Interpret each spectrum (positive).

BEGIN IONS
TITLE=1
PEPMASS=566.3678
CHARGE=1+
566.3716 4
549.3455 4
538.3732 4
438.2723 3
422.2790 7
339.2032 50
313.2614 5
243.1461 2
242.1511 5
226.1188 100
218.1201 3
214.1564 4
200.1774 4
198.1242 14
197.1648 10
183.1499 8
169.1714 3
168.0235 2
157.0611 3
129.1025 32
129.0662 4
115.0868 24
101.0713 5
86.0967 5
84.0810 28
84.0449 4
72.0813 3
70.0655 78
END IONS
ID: Likely formula C27H47N7O6 ([M+H]+, ion C27H48N7O6+). Class: Carboxylic acids and derivatives. Confidence 0.99. Elutes at 3.5 min.
Fragment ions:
566.3716 C27H48N7O6+ precursor
339.2032 C16H27N4O4+
242.1511 C11H20N3O3+
226.1188 C10H16N3O3+
198.1242 C9H16N3O2+
197.1648 C11H21N2O+
183.1499 C10H19N2O+
129.1025 C6H13N2O+
115.0868 C5H11N2O+
101.0713 C4H9N2O+
86.0967 C5H12N+
84.0810 C5H10N+
84.0449 C4H6NO+
70.0655 C4H8N+

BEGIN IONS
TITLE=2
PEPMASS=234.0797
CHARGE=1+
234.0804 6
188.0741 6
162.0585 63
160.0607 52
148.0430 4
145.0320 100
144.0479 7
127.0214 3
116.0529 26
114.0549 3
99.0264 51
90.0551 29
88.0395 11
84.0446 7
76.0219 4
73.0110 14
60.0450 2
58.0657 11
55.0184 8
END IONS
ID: Likely formula C9H15NO4S ([M+H]+, ion C9H16NO4S+). Confidence 0.96. Elutes at 6.0 min.
Fragment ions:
234.0804 C9H16NO4S+ precursor
188.0741 C8H14NO2S+ (loss of CH2O2)
162.0585 C6H12NO2S+ (loss of C3H4O2)
160.0607 C6H10NO4+ (loss of C3H6S)
145.0320 C6H9O2S+ (loss of C3H7NO2)
144.0479 C6H10NOS+ (loss of C3H6O3)
116.0529 C5H10NS+
99.0264 C5H7S+
90.0551 C3H8NO2+
88.0395 C3H6NO2+
84.0446 C4H6NO+
73.0110 C3H5S+
58.0657 C3H8N+
55.0184 C3H3O+
Chance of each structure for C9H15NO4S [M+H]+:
15% C=CCSCC(NC(=O)C(C)O)C(=O)O (in silico)
85% other

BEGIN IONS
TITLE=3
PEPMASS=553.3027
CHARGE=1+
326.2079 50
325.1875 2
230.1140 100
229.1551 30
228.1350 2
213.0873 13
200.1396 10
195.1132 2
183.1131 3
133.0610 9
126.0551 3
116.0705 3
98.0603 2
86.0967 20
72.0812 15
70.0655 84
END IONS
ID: The ion is C30H41N4O6+. Class: Carboxylic acids and derivatives. This ion alone may not settle the call. Confidence 0.94. Elutes at 5.6 min.
Fragment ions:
326.2079 C16H28N3O4+
230.1140 C9H16N3O4+
229.1551 C11H21N2O3+
213.0873 C9H13N2O4+
200.1396 C9H18N3O2+
133.0610 C4H9N2O3+
86.0967 C5H12N+
72.0812 C4H10N+
70.0655 C4H8N+

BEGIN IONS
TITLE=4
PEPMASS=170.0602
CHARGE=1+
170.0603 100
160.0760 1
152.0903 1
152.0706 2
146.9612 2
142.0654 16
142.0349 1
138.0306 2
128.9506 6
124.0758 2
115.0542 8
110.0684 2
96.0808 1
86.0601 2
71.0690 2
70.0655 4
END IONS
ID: The ion is C11H8NO+. Possibly formed in the source. Confidence 1.00. Elutes at 2.1 min.
Fragment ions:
170.0603 C11H8NO+ precursor
142.0654 C10H8N+ (loss of CO)
115.0542 C9H7+ (loss of C2HNO)

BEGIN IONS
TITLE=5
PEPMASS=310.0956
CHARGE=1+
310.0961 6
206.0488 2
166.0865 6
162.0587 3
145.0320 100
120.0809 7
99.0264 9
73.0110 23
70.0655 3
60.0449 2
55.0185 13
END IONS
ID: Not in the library, but it fragments like a known compound (C=CCSCC(NCC(O)C(O)C(O)C(O)C(=O)O)C(=O)O) offset by -30.0106 = -CH2O. (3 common, 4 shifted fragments) So [M+H]+ of C11H19NO7S. The formula is firmer than the structure. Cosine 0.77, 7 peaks. Elutes at 2.2 min.
Fragment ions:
310.0961 C11H20NO7S+ precursor
145.0320 C6H9O2S+
73.0110 C3H5S+

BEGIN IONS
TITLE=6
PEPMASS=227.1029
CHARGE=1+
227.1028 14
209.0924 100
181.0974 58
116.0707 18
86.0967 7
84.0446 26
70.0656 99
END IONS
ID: The ion is C10H15N2O4+. Class: Carboxylic acids and derivatives. Possibly formed in the source. Confidence 1.00. Elutes at 2.1 min.
Fragment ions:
227.1028 C10H15N2O4+ precursor
209.0924 C10H13N2O3+ (loss of H2O)
181.0974 C9H13N2O2+ (loss of CH2O2)
116.0707 C5H10NO2+
86.0967 C5H12N+
84.0446 C4H6NO+
70.0656 C4H8N+

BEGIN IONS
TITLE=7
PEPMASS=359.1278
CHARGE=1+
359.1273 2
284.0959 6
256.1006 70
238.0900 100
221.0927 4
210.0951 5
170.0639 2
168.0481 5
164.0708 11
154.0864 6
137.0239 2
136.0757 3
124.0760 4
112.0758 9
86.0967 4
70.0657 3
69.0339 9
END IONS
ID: Likely formula C15H22N2O6S ([M+H]+, ion C15H23N2O6S+). Class: Carboxylic acids and derivatives. Confidence 0.94. Elutes at 6.5 min.
Fragment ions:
359.1273 C15H23N2O6S+ precursor
284.0959 C13H18NO4S+ (loss of C2H5NO2)
256.1006 C12H18NO3S+
238.0900 C12H16NO2S+
210.0951 C11H16NOS+
168.0481 C8H10NOS+
164.0708 C9H10NO2+
154.0864 C8H12NO2+
112.0758 C6H10NO+
69.0339 C4H5O+

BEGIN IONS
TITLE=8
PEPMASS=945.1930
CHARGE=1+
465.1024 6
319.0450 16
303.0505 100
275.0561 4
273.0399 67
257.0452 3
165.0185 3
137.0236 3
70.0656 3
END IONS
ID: Not annotated. Elutes at 7.0 min.

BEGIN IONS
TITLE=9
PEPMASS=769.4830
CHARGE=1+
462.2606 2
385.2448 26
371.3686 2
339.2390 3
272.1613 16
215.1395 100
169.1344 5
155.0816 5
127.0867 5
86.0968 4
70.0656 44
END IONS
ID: The ion is C36H65N8O10+. Class: Polypeptides. Confidence 0.99. Elutes at 4.2 min.
Fragment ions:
215.1395 C10H19N2O3+
169.1344 C9H17N2O+
155.0816 C7H11N2O2+
127.0867 C6H11N2O+
86.0968 C5H12N+
70.0656 C4H8N+
Chance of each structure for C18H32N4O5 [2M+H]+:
11% CC(C)CC(N)C(=O)NCC(=O)N1CCCC1C(=O)NC(C(=O)O)C(C)C (in silico)
9% CCC(C)C(N)C(=O)NCC(=O)N1CCCC1C(=O)NC(C(=O)O)C(C)C (in silico)
80% other

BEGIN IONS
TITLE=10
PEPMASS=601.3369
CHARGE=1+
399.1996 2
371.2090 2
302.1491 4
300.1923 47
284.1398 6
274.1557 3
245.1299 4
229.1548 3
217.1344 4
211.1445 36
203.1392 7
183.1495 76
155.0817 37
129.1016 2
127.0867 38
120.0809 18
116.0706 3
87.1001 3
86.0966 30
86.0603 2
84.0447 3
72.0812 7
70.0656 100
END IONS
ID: The ion is C30H45N6O7+. Confidence 0.99. Elutes at 5.9 min.
Fragment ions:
300.1923 C14H26N3O4+
284.1398 C16H18N3O2+
217.1344 C13H17N2O+
211.1445 C11H19N2O2+
203.1392 C9H19N2O3+
183.1495 C10H19N2O+
155.0817 C7H11N2O2+
127.0867 C6H11N2O+
120.0809 C8H10N+
86.0966 C5H12N+
72.0812 C4H10N+
70.0656 C4H8N+

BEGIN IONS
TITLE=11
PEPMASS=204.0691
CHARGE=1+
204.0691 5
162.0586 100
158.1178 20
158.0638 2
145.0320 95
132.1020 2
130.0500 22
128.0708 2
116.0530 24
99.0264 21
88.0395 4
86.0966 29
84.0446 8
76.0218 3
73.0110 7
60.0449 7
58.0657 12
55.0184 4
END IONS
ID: The ion is C8H14NO3S+. Class: Carboxylic acids and derivatives. Confidence 0.99. Elutes at 5.6 min.
Fragment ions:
204.0691 C8H14NO3S+ precursor
162.0586 C6H12NO2S+ (loss of C2H2O)
145.0320 C6H9O2S+ (loss of C2H5NO)
130.0500 C5H8NO3+ (loss of C3H6S)
116.0530 C5H10NS+ (loss of C3H4O3)
99.0264 C5H7S+
88.0395 C3H6NO2+
86.0966 C5H12N+
84.0446 C4H6NO+
73.0110 C3H5S+
60.0449 C2H6NO+
58.0657 C3H8N+
55.0184 C3H3O+

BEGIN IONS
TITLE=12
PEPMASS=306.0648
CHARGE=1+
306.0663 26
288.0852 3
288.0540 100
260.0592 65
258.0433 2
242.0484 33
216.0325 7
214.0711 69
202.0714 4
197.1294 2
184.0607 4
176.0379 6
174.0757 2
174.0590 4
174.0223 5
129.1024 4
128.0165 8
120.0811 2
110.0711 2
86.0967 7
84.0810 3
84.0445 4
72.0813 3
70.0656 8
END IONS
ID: Ion formula probably C11H16NO7S+. Confidence 0.77. Elutes at 3.8 min.
Fragment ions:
306.0663 C11H16NO7S+ precursor
288.0540 C11H14NO6S+ (loss of H2O)
260.0592 C10H14NO5S+ (loss of CH2O2)
242.0484 C10H12NO4S+ (loss of CH2O2 + H2O)
216.0325 C8H10NO4S+ (loss of C3H6O3)
214.0711 C9H12NO5+ (loss of C2H4O2S)
202.0714 C8H12NO5+
176.0379 C6H10NO3S+
174.0223 C6H8NO3S+
128.0165 C5H6NOS+
86.0967 C5H12N+
84.0445 C4H6NO+
70.0656 C4H8N+

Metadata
Source given for the study: 818|Bacteroides thetaiotaomicron
Instrument: Q Exactive
Preparation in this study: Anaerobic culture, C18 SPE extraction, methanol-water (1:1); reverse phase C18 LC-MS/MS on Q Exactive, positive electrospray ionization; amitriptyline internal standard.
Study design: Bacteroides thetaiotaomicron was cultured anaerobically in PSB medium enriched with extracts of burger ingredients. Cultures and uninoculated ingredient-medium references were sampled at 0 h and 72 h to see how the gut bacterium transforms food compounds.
Sample metadata: treatment: Onions extract; medium: PSB; extract: C18 SPE, methanol-water (1:1); time: 72 h; method: C18 reverse phase, positive mode, Q Exactive
Title: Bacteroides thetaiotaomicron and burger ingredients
